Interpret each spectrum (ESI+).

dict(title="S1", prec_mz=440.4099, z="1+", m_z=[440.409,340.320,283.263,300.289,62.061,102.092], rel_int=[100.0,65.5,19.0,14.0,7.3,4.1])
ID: C27H54NO3+; most likely C27H53NO3 as [M+H]+. No structure assigned. Class: Fatty Acyls. Confidence 0.97. Retention time: 7.5 min.
Ranked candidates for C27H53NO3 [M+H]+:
CCCCCCCCCCCCCCCC(=O)OCCN1C(C)(C)CC(O)CC1(C)C (in silico) 20%
something else 80%
Peak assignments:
62.061 = C2H8NO+
102.092 = C5H12NO+
283.263 = C18H35O2+
300.289 = C18H38NO2+
340.320 = C21H42NO2+
440.409 = C27H54NO3+ precursor

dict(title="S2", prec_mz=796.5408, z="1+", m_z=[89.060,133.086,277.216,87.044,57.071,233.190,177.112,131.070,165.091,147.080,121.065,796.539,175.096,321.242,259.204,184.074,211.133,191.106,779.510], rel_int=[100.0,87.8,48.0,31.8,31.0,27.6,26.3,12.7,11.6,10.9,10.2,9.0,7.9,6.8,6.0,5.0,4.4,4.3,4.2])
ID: C40H78NO14+; most likely C40H74O14 as [M+NH4]+. No structure assigned. Class: Benzene and substituted derivatives. Confidence 0.98. Retention time: 8.1 min.
Ranked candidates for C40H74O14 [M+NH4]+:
Triton X-100.13, CC(C)(C)CC(C)(C)c1ccc(OCCOCCOCCOCCOCCOCCOCCOCCOCCOCCOCCOCCOCCO)cc1 48%
CCCCCCCCc1ccc(OCCOCCOCCOCCOCCOCCOCCOCCOCCOCCOCCOCCOCCO)cc1 15%
something else 37%
Peak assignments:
57.071 = C4H9+
87.044 = C4H7O2+
89.060 = C4H9O2+
121.065 = C8H9O+
131.070 = C6H11O3+
133.086 = C6H13O3+
147.080 = C10H11O+
165.091 = C10H13O2+
175.096 = C8H15O4+
177.112 = C8H17O4+
191.106 = C12H15O2+
211.133 = C12H19O3+
233.190 = C16H25O+
277.216 = C18H29O2+
321.242 = C20H33O3+
796.539 = C40H78NO14+ precursor

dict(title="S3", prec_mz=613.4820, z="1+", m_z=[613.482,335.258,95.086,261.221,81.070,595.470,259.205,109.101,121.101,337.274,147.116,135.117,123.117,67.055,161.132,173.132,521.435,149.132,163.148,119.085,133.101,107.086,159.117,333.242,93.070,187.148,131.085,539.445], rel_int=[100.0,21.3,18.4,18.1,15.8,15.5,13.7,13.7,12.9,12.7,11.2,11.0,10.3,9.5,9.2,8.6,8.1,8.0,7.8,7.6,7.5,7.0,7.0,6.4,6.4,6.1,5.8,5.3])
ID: Composition C39H65O5+; not identified further. Class: Glycerolipids. Confidence 1.00. Retention time: 8.3 min.
Peak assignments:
67.055 = C5H7+
81.070 = C6H9+
93.070 = C7H9+
95.086 = C7H11+
107.086 = C8H11+
109.101 = C8H13+
119.085 = C9H11+
121.101 = C9H13+
123.117 = C9H15+
131.085 = C10H11+
133.101 = C10H13+
135.117 = C10H15+
147.116 = C11H15+
149.132 = C11H17+
159.117 = C12H15+
161.132 = C12H17+
163.148 = C12H19+
173.132 = C13H17+
187.148 = C14H19+
259.205 = C18H27O+
261.221 = C18H29O+
333.242 = C21H33O3+
335.258 = C21H35O3+
337.274 = C21H37O3+
521.435 = C36H57O2+ (C3H8O3 lost)
539.445 = C36H59O3+ (C3H6O2 lost)
613.482 = C39H65O5+ precursor

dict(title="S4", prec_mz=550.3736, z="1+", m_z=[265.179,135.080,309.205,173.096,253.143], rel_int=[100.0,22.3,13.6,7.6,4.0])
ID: Composition C31H52NO7+; not identified further. Class: Benzene and substituted derivatives. Confidence 1.00. Retention time: 8.3 min.
Peak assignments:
135.080 = C9H11O+
173.096 = C12H13O+
253.143 = C14H21O4+
265.179 = C16H25O3+
309.205 = C18H29O4+

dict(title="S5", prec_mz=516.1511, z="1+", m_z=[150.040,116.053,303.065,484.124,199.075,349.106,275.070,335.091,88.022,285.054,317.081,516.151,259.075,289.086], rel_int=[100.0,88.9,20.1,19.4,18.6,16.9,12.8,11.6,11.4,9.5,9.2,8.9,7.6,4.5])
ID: No confident match or formula. Retention time: 7.5 min.

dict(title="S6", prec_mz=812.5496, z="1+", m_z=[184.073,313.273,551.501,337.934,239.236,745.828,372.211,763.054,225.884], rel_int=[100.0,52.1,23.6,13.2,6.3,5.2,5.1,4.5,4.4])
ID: Unknown. Retention time: 7.2 min.

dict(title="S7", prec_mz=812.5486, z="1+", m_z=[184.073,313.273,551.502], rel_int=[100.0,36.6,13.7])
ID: Unassigned. Retention time: 7.6 min.

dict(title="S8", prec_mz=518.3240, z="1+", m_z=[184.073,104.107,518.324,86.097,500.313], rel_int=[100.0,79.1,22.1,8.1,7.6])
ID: LPC 18:3, C26H48NO7P, [M+H]+; lysophosphatidylcholine by its class-specific fragments. The chain is known only by its carbons and double bonds. Retention time: 7.6 min.
Peak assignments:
86.097 = C5H12N+
104.107 = C5H14NO+
184.073 = C5H15NO4P+
500.313 = C26H47NO6P+ (H2O lost)
518.324 = C26H49NO7P+ precursor

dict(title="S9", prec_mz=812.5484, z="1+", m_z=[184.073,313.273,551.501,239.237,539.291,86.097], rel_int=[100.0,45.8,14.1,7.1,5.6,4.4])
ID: Unknown. Retention time: 7.3 min.

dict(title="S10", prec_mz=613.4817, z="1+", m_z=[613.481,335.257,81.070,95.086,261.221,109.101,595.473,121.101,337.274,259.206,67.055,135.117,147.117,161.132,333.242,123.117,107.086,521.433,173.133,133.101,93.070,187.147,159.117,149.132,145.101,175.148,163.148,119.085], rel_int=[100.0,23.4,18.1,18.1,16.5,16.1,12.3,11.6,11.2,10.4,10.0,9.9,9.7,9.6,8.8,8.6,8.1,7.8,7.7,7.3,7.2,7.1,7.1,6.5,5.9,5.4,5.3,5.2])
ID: C39H65O5+; most likely C39H64O5 as [M+H]+. No structure assigned. Class: Glycerolipids. Confidence 0.98. Retention time: 7.8 min.
Peak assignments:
67.055 = C5H7+
81.070 = C6H9+
93.070 = C7H9+
95.086 = C7H11+
107.086 = C8H11+
109.101 = C8H13+
119.085 = C9H11+
121.101 = C9H13+
123.117 = C9H15+
133.101 = C10H13+
135.117 = C10H15+
145.101 = C11H13+
147.117 = C11H15+
149.132 = C11H17+
159.117 = C12H15+
161.132 = C12H17+
163.148 = C12H19+
173.133 = C13H17+
175.148 = C13H19+
259.206 = C18H27O+
261.221 = C18H29O+
333.242 = C21H33O3+
335.257 = C21H35O3+
337.274 = C21H37O3+
595.473 = C39H63O4+ (H2O lost)
613.481 = C39H65O5+ precursor

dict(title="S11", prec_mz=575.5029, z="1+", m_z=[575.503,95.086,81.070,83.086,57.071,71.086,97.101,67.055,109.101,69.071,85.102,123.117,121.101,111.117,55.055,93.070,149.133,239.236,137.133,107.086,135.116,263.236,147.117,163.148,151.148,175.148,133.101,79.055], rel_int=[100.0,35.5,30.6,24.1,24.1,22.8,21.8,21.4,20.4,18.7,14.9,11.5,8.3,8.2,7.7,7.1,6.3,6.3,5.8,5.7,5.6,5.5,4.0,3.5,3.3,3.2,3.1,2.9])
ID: C37H67O4+; most likely C37H68O5 as [M+H-H2O]+. No structure assigned. Confidence 0.95. Retention time: 8.4 min.
Peak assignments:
55.055 = C4H7+
57.071 = C4H9+
67.055 = C5H7+
69.071 = C5H9+
71.086 = C5H11+
79.055 = C6H7+
81.070 = C6H9+
83.086 = C6H11+
85.102 = C6H13+
93.070 = C7H9+
95.086 = C7H11+
97.101 = C7H13+
107.086 = C8H11+
109.101 = C8H13+
111.117 = C8H15+
121.101 = C9H13+
123.117 = C9H15+
133.101 = C10H13+
135.116 = C10H15+
137.133 = C10H17+
147.117 = C11H15+
149.133 = C11H17+
151.148 = C11H19+
163.148 = C12H19+
175.148 = C13H19+
239.236 = C16H31O+
575.503 = C37H67O4+ precursor

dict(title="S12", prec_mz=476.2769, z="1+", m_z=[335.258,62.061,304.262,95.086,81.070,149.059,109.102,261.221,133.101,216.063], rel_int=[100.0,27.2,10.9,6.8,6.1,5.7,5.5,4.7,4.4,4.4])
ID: Level 3: LPE 18:3 | C23H42NO7P | [M+H]+. Retention time: 7.5 min.
Peak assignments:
62.061 = C2H8NO+
81.070 = C6H9+
95.086 = C7H11+
109.102 = C8H13+
133.101 = C10H13+
149.059 = C9H9O2+
216.063 = C5H15NO6P+
261.221 = C18H29O+
335.258 = C21H35O3+

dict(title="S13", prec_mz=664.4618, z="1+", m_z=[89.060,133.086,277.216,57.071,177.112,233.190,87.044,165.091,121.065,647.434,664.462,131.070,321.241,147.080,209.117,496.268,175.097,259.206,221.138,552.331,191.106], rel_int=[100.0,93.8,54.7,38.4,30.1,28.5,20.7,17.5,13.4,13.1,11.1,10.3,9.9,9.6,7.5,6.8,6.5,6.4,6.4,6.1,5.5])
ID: Level 3: related to the [M+NH4]+ ion of Nonoxynol-9, CCCCCCCCCc1ccc(OCCOCCOCCOCCOCCOCCOCCOCCOCCO)cc1, with +CH2O (+30.0106 Da). Ion C34H66NO11+, neutral C34H62O11. The formula is firmer than the structure. Retention time: 8.1 min.
Peak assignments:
57.071 = C4H9+
87.044 = C4H7O2+
89.060 = C4H9O2+
121.065 = C8H9O+
131.070 = C6H11O3+
133.086 = C6H13O3+
147.080 = C10H11O+
165.091 = C10H13O2+
175.097 = C8H15O4+
177.112 = C8H17O4+
191.106 = C12H15O2+
209.117 = C12H17O3+
221.138 = C10H21O5+
277.216 = C18H29O2+
321.241 = C20H33O3+
664.462 = C34H66NO11+ precursor

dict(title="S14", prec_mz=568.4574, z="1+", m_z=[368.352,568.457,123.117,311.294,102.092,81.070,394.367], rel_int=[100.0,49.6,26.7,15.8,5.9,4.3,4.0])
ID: Composition C33H62NO6+; not identified further. Class: Fatty Acyls. Confidence 0.99. Retention time: 7.7 min.
Peak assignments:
81.070 = C6H9+
102.092 = C5H12NO+
123.117 = C9H15+
311.294 = C20H39O2+
368.352 = C23H46NO2+
394.367 = C25H48NO2+
568.457 = C33H62NO6+ precursor

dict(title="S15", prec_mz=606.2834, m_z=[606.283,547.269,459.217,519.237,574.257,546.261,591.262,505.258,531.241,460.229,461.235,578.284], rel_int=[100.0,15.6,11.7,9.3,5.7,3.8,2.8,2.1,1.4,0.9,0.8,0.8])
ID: No confident match or formula. Retention time: 7.9 min.

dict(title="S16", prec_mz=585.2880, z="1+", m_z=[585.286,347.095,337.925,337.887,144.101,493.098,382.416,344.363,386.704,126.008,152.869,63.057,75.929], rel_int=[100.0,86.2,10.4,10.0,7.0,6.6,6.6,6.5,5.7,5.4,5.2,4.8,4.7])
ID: C27H46NaO12+; most likely C27H46O12 as [M+Na]+. No structure assigned. This ion alone may not settle the call. Confidence 0.92. Retention time: 6.9 min.
Peak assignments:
347.095 = C12H20NaO10+
585.286 = C27H46NaO12+ precursor

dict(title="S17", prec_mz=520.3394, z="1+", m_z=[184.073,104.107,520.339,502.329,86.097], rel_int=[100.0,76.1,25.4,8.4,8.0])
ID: lysophosphatidylcholine; LPC 18:2; C26H50NO7P; [M+H]+. Retention time: 8.0 min.
Peak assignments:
86.097 = C5H12N+
104.107 = C5H14NO+
184.073 = C5H15NO4P+
502.329 = C26H49NO6P+ (H2O lost)
520.339 = C26H51NO7P+ precursor

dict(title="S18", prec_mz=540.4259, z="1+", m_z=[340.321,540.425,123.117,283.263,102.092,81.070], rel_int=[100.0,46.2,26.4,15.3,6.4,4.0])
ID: Composition C31H58NO6+; not identified further. Class: Fatty Acyls. Confidence 0.99. Retention time: 7.6 min.
Peak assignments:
81.070 = C6H9+
102.092 = C5H12NO+
123.117 = C9H15+
283.263 = C18H35O2+
340.321 = C21H42NO2+
540.425 = C31H58NO6+ precursor

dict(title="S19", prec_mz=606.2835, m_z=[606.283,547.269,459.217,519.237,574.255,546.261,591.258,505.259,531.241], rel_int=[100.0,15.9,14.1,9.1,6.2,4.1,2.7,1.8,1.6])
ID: No annotation. Retention time: 7.8 min.

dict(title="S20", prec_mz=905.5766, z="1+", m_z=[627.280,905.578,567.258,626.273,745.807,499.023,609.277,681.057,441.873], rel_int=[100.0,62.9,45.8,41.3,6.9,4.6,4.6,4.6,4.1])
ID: No annotation. Retention time: 7.9 min.

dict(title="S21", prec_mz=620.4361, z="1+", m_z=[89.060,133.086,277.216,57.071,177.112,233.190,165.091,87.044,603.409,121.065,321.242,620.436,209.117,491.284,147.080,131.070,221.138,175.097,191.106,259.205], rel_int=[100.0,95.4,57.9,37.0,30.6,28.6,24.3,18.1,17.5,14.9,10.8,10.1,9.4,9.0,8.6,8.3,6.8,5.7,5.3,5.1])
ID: Level 3: related to the [M+NH4]+ ion of Nonoxynol-9, CCCCCCCCCc1ccc(OCCOCCOCCOCCOCCOCCOCCOCCOCCO)cc1, with -CH2 (-14.0157 Da). Formula C32H58O10, [M+NH4]+. Suggests one CH2 fewer (demethylated form or lower homolog). Treat the relationship as a lead only. Retention time: 8.1 min.
Peak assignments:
57.071 = C4H9+
87.044 = C4H7O2+
89.060 = C4H9O2+
121.065 = C8H9O+
131.070 = C6H11O3+
133.086 = C6H13O3+
147.080 = C10H11O+
165.091 = C10H13O2+
175.097 = C8H15O4+
177.112 = C8H17O4+
191.106 = C12H15O2+
209.117 = C12H17O3+
221.138 = C10H21O5+
233.190 = C16H25O+
259.205 = C18H27O+
277.216 = C18H29O2+
321.242 = C20H33O3+
491.284 = C24H43O10+
603.409 = C32H59O10+ (NH3 lost)
620.436 = C32H62NO10+ precursor

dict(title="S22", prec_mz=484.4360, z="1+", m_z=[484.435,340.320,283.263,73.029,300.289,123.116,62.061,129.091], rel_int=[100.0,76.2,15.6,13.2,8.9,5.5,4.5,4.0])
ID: Composition C29H58NO4+; not identified further. Class: Fatty Acyls. Confidence 0.92. Retention time: 7.5 min.
Peak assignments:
62.061 = C2H8NO+
73.029 = C3H5O2+
123.116 = C9H15+
129.091 = C7H13O2+
283.263 = C18H35O2+
300.289 = C18H38NO2+
340.320 = C21H42NO2+
484.435 = C29H58NO4+ precursor

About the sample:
Source: Gardenia jasminoides
Acquired on: Orbitrap Fusion
Study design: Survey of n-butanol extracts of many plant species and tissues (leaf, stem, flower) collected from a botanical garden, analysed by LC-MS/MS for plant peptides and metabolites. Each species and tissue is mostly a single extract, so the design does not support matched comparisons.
Material: flower
Setting: botanical garden, adult live plants
Dataset: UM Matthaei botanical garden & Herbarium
Keywords: Plant peptides
Repository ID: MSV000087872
